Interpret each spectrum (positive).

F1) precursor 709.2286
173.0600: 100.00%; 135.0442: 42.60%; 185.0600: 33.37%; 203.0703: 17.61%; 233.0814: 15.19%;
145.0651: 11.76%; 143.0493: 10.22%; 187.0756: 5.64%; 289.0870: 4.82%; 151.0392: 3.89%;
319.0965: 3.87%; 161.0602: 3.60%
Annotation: Ion formula C40H37O12+; adduct and structure open. (p = 1.00). Eluted at 10.5 min.
Assigned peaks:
- m/z 135.0442 C8H7O2+
- m/z 143.0493 C10H7O+
- m/z 145.0651 C10H9O+
- m/z 173.0600 C11H9O2+
- m/z 185.0600 C12H9O2+
- m/z 187.0756 C12H11O2+
- m/z 203.0703 C12H11O3+
- m/z 233.0814 C13H13O4+
- m/z 289.0870 C19H13O3+
Ranked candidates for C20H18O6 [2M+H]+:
- Sesamin, c1cc2c(cc1C1OCC3C(c4ccc5c(c4)OCO5)OCC13)OCO2 (30%)
- none of these (70%)

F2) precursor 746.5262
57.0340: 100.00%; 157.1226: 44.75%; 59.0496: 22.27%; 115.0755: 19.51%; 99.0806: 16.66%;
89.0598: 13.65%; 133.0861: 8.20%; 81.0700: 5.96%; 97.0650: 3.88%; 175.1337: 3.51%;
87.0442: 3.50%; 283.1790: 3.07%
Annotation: C36H76NO14+; most likely C36H72O14 as [M+NH4]+. No structure assigned. (p = 0.94). Eluted at 10.1 min.
Assigned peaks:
- m/z 57.0340 C3H5O+
- m/z 59.0496 C3H7O+
- m/z 81.0700 C6H9+
- m/z 89.0598 C4H9O2+
- m/z 99.0806 C6H11O+
- m/z 115.0755 C6H11O2+
- m/z 133.0861 C6H13O3+
- m/z 157.1226 C9H17O2+
Ranked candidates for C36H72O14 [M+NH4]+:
- C=CCOCC(C)OCC(C)OCC(C)OCC(C)OCC(C)OCC(C)OCC(C)OCCOCCOCCOCCOCCOCCO (in silico) (13%)
- C=CCOC(C)COC(C)COC(C)COC(C)COC(C)COC(C)COC(C)COC(C)COC(C)COCC(O)COCC(O)CO (in silico) (3%)
- none of these (84%)

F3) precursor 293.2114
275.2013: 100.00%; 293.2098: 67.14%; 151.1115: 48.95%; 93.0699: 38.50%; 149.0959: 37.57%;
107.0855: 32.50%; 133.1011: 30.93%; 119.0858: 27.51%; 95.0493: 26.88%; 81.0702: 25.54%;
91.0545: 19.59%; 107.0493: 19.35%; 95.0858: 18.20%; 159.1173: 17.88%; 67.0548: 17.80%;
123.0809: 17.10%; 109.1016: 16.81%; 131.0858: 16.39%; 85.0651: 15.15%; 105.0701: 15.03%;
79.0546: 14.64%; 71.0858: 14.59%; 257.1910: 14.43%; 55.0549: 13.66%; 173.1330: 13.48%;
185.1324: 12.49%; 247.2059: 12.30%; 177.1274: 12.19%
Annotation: Unknown. Eluted at 9.8 min.

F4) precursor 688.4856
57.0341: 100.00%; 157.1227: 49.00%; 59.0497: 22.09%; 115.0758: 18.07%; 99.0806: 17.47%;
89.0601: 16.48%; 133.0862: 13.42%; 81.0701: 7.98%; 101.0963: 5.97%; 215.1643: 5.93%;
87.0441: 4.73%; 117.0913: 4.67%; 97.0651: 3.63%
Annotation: C33H70NO13+; most likely C33H66O13 as [M+NH4]+. No structure assigned. Class: Organooxygen compounds. (p = 0.96). Eluted at 9.6 min.
Assigned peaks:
- m/z 57.0341 C3H5O+
- m/z 59.0497 C3H7O+
- m/z 81.0701 C6H9+
- m/z 87.0441 C4H7O2+
- m/z 89.0601 C4H9O2+
- m/z 99.0806 C6H11O+
- m/z 101.0963 C6H13O+
- m/z 115.0758 C6H11O2+
- m/z 117.0913 C6H13O2+
- m/z 133.0862 C6H13O3+
- m/z 157.1227 C9H17O2+
- m/z 215.1643 C12H23O3+

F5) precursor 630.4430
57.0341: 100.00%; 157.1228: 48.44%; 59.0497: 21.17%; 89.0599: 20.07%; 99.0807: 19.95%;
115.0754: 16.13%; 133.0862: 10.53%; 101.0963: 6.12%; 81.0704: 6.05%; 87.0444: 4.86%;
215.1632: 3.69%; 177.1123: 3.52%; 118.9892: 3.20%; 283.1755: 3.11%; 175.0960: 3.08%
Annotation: C30H64NO12+; most likely C30H60O12 as [M+NH4]+. No structure assigned. Class: Organooxygen compounds. (p = 0.97). Eluted at 9.0 min.
Assigned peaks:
- m/z 57.0341 C3H5O+
- m/z 59.0497 C3H7O+
- m/z 81.0704 C6H9+
- m/z 87.0444 C4H7O2+
- m/z 89.0599 C4H9O2+
- m/z 99.0807 C6H11O+
- m/z 101.0963 C6H13O+
- m/z 115.0754 C6H11O2+
- m/z 133.0862 C6H13O3+
- m/z 157.1228 C9H17O2+
Ranked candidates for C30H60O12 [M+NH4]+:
- C=CCOCC(C)OCC(C)OCC(C)OCC(C)OCC(C)OCCOCCOCCOCCOCCOCCO (in silico) (17%)
- none of these (83%)

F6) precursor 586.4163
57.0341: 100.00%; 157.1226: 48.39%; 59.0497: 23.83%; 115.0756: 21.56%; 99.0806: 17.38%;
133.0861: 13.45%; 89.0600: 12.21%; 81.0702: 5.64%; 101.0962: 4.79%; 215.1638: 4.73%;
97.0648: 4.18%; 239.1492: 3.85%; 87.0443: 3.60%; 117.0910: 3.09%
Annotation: C28H60NO11+; most likely C28H56O11 as [M+NH4]+. No structure assigned. Class: Organooxygen compounds. (p = 0.98). Eluted at 8.9 min.
Assigned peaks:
- m/z 57.0341 C3H5O+
- m/z 59.0497 C3H7O+
- m/z 81.0702 C6H9+
- m/z 89.0600 C4H9O2+
- m/z 97.0648 C6H9O+
- m/z 99.0806 C6H11O+
- m/z 101.0962 C6H13O+
- m/z 115.0756 C6H11O2+
- m/z 133.0861 C6H13O3+
- m/z 157.1226 C9H17O2+
- m/z 215.1638 C12H23O3+
Ranked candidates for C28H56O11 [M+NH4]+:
- C=CCOCC(C)OCC(C)OCC(C)OCC(C)OCC(C)OCCOCCOCCOCCOCCO (in silico) (16%)
- none of these (84%)

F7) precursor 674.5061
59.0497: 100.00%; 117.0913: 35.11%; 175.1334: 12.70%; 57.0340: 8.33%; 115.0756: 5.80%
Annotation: C33H68O12, seen as [M+NH4]+; assigned to PPG (11), CC(O)COC(C)COC(C)COC(C)COC(C)COC(C)COC(C)COC(C)COC(C)COC(C)COC(C)CO. Class: Organooxygen compounds. (p = 0.94). Eluted at 9.9 min.
Assigned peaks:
- m/z 57.0340 C3H5O+
- m/z 59.0497 C3H7O+
- m/z 115.0756 C6H11O2+
- m/z 117.0913 C6H13O2+
- m/z 175.1334 C9H19O3+
Ranked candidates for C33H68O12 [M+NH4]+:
- PPG (11), CC(O)COC(C)COC(C)COC(C)COC(C)COC(C)COC(C)COC(C)COC(C)COC(C)COC(C)CO (94%)
- none of these (6%)

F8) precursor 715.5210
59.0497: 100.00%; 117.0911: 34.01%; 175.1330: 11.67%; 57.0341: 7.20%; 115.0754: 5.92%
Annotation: C36H74O13, seen as [M+H]+; assigned to PPG (12), CC(O)COC(C)COC(C)COC(C)COC(C)COC(C)COC(C)COC(C)COC(C)COC(C)COC(C)COC(C)CO. Class: Organooxygen compounds. (p = 0.96). Eluted at 10.4 min.
Assigned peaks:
- m/z 57.0341 C3H5O+
- m/z 59.0497 C3H7O+
- m/z 115.0754 C6H11O2+
- m/z 117.0911 C6H13O2+
- m/z 175.1330 C9H19O3+
Ranked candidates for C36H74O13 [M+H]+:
- PPG (12), CC(O)COC(C)COC(C)COC(C)COC(C)COC(C)COC(C)COC(C)COC(C)COC(C)COC(C)COC(C)CO (96%)
- none of these (4%)

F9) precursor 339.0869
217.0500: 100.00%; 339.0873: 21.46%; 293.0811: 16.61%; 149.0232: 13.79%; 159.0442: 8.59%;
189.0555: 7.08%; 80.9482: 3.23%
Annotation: Ion formula C19H15O6+; adduct and structure open. (p = 1.00). Eluted at 9.9 min.
Assigned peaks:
- m/z 149.0232 C8H5O3+
- m/z 159.0442 C10H7O2+
- m/z 189.0555 C11H9O3+
- m/z 217.0500 C12H9O4+
- m/z 293.0811 C18H13O4+
- m/z 339.0873 precursor
Ranked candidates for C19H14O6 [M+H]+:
- O=C1OCC(c2ccc3c(c2)OCO3)C1=Cc1ccc2c(c1)OCO2 (12%)
- O=C(C1=CC(c2ccc3c(c2)OCO3)OC1)c1ccc2c(c1)OCO2 (6%)
- O=C1OCC(Cc2ccc3c(c2)OCO3)=C1c1ccc2c(c1)OCO2 (in silico) (3%)
- none of these (79%)

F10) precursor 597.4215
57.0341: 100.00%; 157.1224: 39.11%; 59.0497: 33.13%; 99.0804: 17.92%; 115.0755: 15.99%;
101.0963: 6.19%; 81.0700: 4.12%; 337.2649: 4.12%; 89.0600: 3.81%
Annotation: Ion formula C30H61O11+; adduct and structure open. (p = 0.98). Eluted at 10.1 min.
Assigned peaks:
- m/z 57.0341 C3H5O+
- m/z 59.0497 C3H7O+
- m/z 81.0700 C6H9+
- m/z 99.0804 C6H11O+
- m/z 101.0963 C6H13O+
- m/z 115.0755 C6H11O2+
- m/z 157.1224 C9H17O2+
Ranked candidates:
- CC(O)COC(C)COC(C)COC(C)COC(C)COC(C)COC(C)COC(C)COC(C)COCC1CO1 as [M+H]+ (in silico) (5%)
- CC(O)COC(C)COC(C)COCC(COCC(C)OCC(C)OCC(C)O)OCC(C)OCC(C)OCC(C)O as [M+H-H2O]+ (3%)
- C=CCOCC(C)OCC(C)OCC(C)OCC(C)OCC(C)OCC(C)OCC(C)OCCOCCOCCO as [M+H]+ (in silico) (3%)
- none of these (89%)

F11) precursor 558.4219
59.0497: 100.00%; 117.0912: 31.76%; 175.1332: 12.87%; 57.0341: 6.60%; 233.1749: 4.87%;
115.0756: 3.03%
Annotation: C27H56O10, seen as [M+NH4]+; assigned to PPG (9), CC(O)COC(C)COC(C)COC(C)COC(C)COC(C)COC(C)COC(C)COC(C)CO. Class: Organooxygen compounds. (p = 0.97). Eluted at 8.7 min.
Assigned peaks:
- m/z 57.0341 C3H5O+
- m/z 59.0497 C3H7O+
- m/z 117.0912 C6H13O2+
- m/z 175.1332 C9H19O3+
- m/z 233.1749 C12H25O4+
Ranked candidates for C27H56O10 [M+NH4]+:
- PPG (9), CC(O)COC(C)COC(C)COC(C)COC(C)COC(C)COC(C)COC(C)COC(C)CO (97%)
- none of these (3%)

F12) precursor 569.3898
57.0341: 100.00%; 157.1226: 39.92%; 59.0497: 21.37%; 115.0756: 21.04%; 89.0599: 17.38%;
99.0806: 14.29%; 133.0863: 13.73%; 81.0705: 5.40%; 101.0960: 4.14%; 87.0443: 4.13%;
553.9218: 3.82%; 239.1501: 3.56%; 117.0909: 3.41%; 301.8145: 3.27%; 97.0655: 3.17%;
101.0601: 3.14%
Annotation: Ion formula C28H57O11+; adduct and structure open. Another ion of the same compound would help confirm this. (p = 0.95). Eluted at 8.9 min.
Assigned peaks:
- m/z 57.0341 C3H5O+
- m/z 59.0497 C3H7O+
- m/z 81.0705 C6H9+
- m/z 87.0443 C4H7O2+
- m/z 89.0599 C4H9O2+
- m/z 99.0806 C6H11O+
- m/z 101.0960 C6H13O+
- m/z 115.0756 C6H11O2+
- m/z 133.0863 C6H13O3+
- m/z 157.1226 C9H17O2+

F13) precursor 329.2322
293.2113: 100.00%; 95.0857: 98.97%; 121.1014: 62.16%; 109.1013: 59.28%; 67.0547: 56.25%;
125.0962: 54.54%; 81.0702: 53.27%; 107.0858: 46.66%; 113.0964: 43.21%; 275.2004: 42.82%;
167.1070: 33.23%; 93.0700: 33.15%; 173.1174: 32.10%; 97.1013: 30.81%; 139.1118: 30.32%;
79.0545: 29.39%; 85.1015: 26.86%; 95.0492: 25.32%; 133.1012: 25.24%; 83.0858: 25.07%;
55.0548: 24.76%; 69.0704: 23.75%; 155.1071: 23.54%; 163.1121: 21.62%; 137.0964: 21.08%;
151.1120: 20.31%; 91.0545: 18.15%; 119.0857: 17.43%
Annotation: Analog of FA 18:2;O; mass difference +31.9898, +O2. (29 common, 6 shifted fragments) Formula C18H32O5, [M+H]+. Likely change: two more oxygens. The scaffold is a hypothesis. Eluted at 9.6 min.
Assigned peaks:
- m/z 55.0548 C4H7+
- m/z 67.0547 C5H7+
- m/z 69.0704 C5H9+
- m/z 79.0545 C6H7+
- m/z 81.0702 C6H9+
- m/z 83.0858 C6H11+
- m/z 85.1015 C6H13+
- m/z 91.0545 C7H7+
- m/z 93.0700 C7H9+
- m/z 95.0857 C7H11+
- m/z 97.1013 C7H13+
- m/z 107.0858 C8H11+
- m/z 109.1013 C8H13+
- m/z 119.0857 C9H11+
- m/z 121.1014 C9H13+
- m/z 125.0962 C8H13O+
- m/z 133.1012 C10H13+
- m/z 139.1118 C9H15O+
- m/z 155.1071 C9H15O2+
- m/z 167.1070 C10H15O2+
- m/z 275.2004 C18H27O2+
- m/z 293.2113 C18H29O3+

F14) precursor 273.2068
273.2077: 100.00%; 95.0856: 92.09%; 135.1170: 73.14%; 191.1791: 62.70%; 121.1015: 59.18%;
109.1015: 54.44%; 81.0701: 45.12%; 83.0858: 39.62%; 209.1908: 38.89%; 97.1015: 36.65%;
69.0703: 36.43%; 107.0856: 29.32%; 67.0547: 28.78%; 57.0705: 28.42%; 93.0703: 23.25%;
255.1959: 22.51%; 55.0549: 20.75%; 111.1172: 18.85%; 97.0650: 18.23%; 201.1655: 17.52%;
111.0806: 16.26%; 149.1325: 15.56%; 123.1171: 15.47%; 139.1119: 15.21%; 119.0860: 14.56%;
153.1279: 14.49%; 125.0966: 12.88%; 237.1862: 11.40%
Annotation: C15H29O4+; most likely C15H28O4 as [M+H]+. No structure assigned. Class: Fatty Acyls. (p = 0.99). Eluted at 10.5 min.
Assigned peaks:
- m/z 55.0549 C4H7+
- m/z 57.0705 C4H9+
- m/z 67.0547 C5H7+
- m/z 69.0703 C5H9+
- m/z 81.0701 C6H9+
- m/z 83.0858 C6H11+
- m/z 93.0703 C7H9+
- m/z 95.0856 C7H11+
- m/z 97.0650 C6H9O+
- m/z 97.1015 C7H13+
- m/z 107.0856 C8H11+
- m/z 109.1015 C8H13+
- m/z 111.0806 C7H11O+
- m/z 111.1172 C8H15+
- m/z 119.0860 C9H11+
- m/z 121.1015 C9H13+
- m/z 123.1171 C9H15+
- m/z 125.0966 C8H13O+
- m/z 135.1170 C10H15+
- m/z 139.1119 C9H15O+
- m/z 149.1325 C11H17+
- m/z 153.1279 C10H17O+
- m/z 191.1791 C14H23+
- m/z 209.1908 C14H25O+
- m/z 237.1862 C15H25O2+
- m/z 255.1959 C15H27O3+
- m/z 273.2077 precursor
Ranked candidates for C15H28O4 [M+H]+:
- Pentadecanedioic acid, O=C(O)CCCCCCCCCCCCCC(=O)O (46%)
- none of these (54%)

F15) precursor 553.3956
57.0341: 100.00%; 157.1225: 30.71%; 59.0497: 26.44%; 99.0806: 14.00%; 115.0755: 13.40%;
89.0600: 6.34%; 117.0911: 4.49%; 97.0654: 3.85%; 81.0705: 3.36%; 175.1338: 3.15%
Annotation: Ion formula C28H57O10+; adduct and structure open. Another ion of the same compound would help confirm this. (p = 0.93). Eluted at 10.0 min.
Assigned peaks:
- m/z 57.0341 C3H5O+
- m/z 59.0497 C3H7O+
- m/z 89.0600 C4H9O2+
- m/z 99.0806 C6H11O+
- m/z 115.0755 C6H11O2+
- m/z 117.0911 C6H13O2+
- m/z 157.1225 C9H17O2+

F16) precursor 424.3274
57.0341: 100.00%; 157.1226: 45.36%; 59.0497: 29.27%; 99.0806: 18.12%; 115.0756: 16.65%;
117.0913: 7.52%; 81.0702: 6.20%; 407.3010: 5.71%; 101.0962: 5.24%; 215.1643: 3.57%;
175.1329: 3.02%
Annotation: C21H46NO7+; most likely C21H42O7 as [M+NH4]+. No structure assigned. Class: Organooxygen compounds. (p = 0.98). Eluted at 9.4 min.
Assigned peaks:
- m/z 57.0341 C3H5O+
- m/z 59.0497 C3H7O+
- m/z 81.0702 C6H9+
- m/z 99.0806 C6H11O+
- m/z 101.0962 C6H13O+
- m/z 115.0756 C6H11O2+
- m/z 117.0913 C6H13O2+
- m/z 157.1226 C9H17O2+
- m/z 407.3010 C21H43O7+
Ranked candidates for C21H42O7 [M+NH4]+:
- C=CCOCC(C)OCC(C)OCC(C)OCC(C)OCC(C)OCC(C)O (52%)
- C=CCOC(C)COC(C)COC(C)COC(C)COC(C)COC(C)CO (in silico) (3%)
- none of these (45%)

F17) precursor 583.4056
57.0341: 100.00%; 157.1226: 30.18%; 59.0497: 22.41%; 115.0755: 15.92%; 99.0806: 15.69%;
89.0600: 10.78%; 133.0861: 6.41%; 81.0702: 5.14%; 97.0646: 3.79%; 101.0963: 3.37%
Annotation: Ion formula C29H59O11+; adduct and structure open. Another ion of the same compound would help confirm this. (p = 0.90). Eluted at 9.5 min.
Assigned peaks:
- m/z 57.0341 C3H5O+
- m/z 59.0497 C3H7O+
- m/z 81.0702 C6H9+
- m/z 89.0600 C4H9O2+
- m/z 99.0806 C6H11O+
- m/z 115.0755 C6H11O2+
- m/z 133.0861 C6H13O3+
- m/z 157.1226 C9H17O2+

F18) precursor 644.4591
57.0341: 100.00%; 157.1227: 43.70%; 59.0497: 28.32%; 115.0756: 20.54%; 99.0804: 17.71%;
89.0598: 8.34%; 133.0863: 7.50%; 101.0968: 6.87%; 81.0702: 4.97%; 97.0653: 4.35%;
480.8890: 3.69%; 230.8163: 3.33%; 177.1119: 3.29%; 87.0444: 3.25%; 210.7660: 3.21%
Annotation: C31H66NO12+; most likely C31H62O12 as [M+NH4]+. No structure assigned. Class: Organooxygen compounds. (p = 0.92). Eluted at 9.5 min.
Assigned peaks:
- m/z 57.0341 C3H5O+
- m/z 59.0497 C3H7O+
- m/z 81.0702 C6H9+
- m/z 89.0598 C4H9O2+
- m/z 97.0653 C6H9O+
- m/z 99.0804 C6H11O+
- m/z 101.0968 C6H13O+
- m/z 115.0756 C6H11O2+
- m/z 133.0863 C6H13O3+
- m/z 157.1227 C9H17O2+
Ranked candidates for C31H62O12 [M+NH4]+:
- C=CCOCC(C)OCC(C)OCC(C)OCC(C)OCC(C)OCC(C)OCCOCCOCCOCCOCCO (in silico) (10%)
- none of these (90%)

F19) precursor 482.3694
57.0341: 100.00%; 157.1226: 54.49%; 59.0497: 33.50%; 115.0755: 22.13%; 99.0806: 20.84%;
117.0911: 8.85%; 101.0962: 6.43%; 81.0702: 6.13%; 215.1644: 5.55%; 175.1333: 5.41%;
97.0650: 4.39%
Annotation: C24H52NO8+; most likely C24H48O8 as [M+NH4]+. No structure assigned. Class: Organooxygen compounds. (p = 0.88). Eluted at 10.1 min.
Assigned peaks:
- m/z 57.0341 C3H5O+
- m/z 59.0497 C3H7O+
- m/z 81.0702 C6H9+
- m/z 97.0650 C6H9O+
- m/z 99.0806 C6H11O+
- m/z 101.0962 C6H13O+
- m/z 115.0755 C6H11O2+
- m/z 117.0911 C6H13O2+
- m/z 157.1226 C9H17O2+
- m/z 175.1333 C9H19O3+
- m/z 215.1644 C12H23O3+
Ranked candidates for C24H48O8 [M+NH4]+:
- C=CCOCC(C)OCC(C)OCC(C)OCC(C)OCC(C)OCC(C)OCC(C)O (in silico) (22%)
- none of these (78%)

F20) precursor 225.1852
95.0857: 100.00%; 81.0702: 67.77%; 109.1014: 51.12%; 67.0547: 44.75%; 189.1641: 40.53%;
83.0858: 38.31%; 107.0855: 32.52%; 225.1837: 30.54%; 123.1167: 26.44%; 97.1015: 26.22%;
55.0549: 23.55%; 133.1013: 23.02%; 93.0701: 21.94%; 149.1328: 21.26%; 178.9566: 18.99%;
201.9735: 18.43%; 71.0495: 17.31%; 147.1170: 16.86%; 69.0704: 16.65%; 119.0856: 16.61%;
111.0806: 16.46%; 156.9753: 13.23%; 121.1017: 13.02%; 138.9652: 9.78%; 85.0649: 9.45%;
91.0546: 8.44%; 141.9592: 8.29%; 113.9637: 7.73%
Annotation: Ion formula C14H25O2+; adduct and structure open. (p = 1.00). Eluted at 10.3 min.
Assigned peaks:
- m/z 55.0549 C4H7+
- m/z 67.0547 C5H7+
- m/z 69.0704 C5H9+
- m/z 71.0495 C4H7O+
- m/z 81.0702 C6H9+
- m/z 83.0858 C6H11+
- m/z 85.0649 C5H9O+
- m/z 91.0546 C7H7+
- m/z 93.0701 C7H9+
- m/z 95.0857 C7H11+
- m/z 97.1015 C7H13+
- m/z 107.0855 C8H11+
- m/z 109.1014 C8H13+
- m/z 111.0806 C7H11O+
- m/z 119.0856 C9H11+
- m/z 121.1017 C9H13+
- m/z 123.1167 C9H15+
- m/z 147.1170 C11H15+
- m/z 149.1328 C11H17+
- m/z 189.1641 C14H21+
- m/z 225.1837 precursor

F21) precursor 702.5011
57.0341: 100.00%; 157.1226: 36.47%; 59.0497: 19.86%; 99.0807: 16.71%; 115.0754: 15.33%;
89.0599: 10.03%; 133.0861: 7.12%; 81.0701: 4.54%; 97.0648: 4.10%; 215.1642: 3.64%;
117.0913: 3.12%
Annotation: C34H72NO13+; most likely C34H68O13 as [M+NH4]+. No structure assigned. (p = 0.95). Eluted at 10.1 min.
Assigned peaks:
- m/z 57.0341 C3H5O+
- m/z 59.0497 C3H7O+
- m/z 81.0701 C6H9+
- m/z 89.0599 C4H9O2+
- m/z 97.0648 C6H9O+
- m/z 99.0807 C6H11O+
- m/z 115.0754 C6H11O2+
- m/z 133.0861 C6H13O3+
- m/z 157.1226 C9H17O2+

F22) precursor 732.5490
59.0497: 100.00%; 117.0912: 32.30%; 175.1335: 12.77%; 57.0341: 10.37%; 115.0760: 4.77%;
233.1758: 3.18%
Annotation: C36H74O13, seen as [M+NH4]+; assigned to PPG (12), CC(O)COC(C)COC(C)COC(C)COC(C)COC(C)COC(C)COC(C)COC(C)COC(C)COC(C)COC(C)CO. Class: Organooxygen compounds. (p = 0.95). Eluted at 10.4 min.
Assigned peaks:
- m/z 57.0341 C3H5O+
- m/z 59.0497 C3H7O+
- m/z 115.0760 C6H11O2+
- m/z 117.0912 C6H13O2+
- m/z 175.1335 C9H19O3+
Ranked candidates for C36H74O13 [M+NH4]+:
- PPG (12), CC(O)COC(C)COC(C)COC(C)COC(C)COC(C)COC(C)COC(C)COC(C)COC(C)COC(C)COC(C)CO (95%)
- none of these (5%)

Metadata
Instrument: Q Exactive
Sample: extract: methanol-water 1:1; method: reverse phase C18, positive ESI, Q Exactive; material: Buns
Title: Burger ingredients common human diet
Accession: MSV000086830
